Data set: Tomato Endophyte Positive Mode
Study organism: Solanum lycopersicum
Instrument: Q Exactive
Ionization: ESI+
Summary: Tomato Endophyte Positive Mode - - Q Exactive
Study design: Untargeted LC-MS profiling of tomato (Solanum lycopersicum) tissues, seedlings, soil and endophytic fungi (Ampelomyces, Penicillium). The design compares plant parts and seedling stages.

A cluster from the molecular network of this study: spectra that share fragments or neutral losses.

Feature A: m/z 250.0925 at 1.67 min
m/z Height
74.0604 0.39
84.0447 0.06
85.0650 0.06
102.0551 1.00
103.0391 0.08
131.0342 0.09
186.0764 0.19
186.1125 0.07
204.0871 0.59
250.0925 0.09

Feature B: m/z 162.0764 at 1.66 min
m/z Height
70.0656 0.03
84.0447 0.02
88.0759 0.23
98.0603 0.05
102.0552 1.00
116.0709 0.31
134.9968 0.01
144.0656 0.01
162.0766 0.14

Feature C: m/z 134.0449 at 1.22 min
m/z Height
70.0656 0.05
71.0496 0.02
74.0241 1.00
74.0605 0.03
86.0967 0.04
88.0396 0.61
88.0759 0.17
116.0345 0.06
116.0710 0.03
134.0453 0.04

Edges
B vs C: delta m/z 28.0315, +C2H4
A vs B: delta m/z 88.0161, +C3H4O3

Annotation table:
C: C4H7NO4, seen as [M+H]+. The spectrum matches Aspartic acid, O=C(O)CC(N)C(=O)O (MSI level 2). Compound class: Organic acids and derivatives / Carboxylic acids and derivatives.
B: C6H12NO4+; most likely C6H11NO4 as [M+H]+. No structure assigned. Class: Carboxylic acids and derivatives.
A: Ion formula C9H16NO7+; adduct and structure open. Class: Carboxylic acids and derivatives.
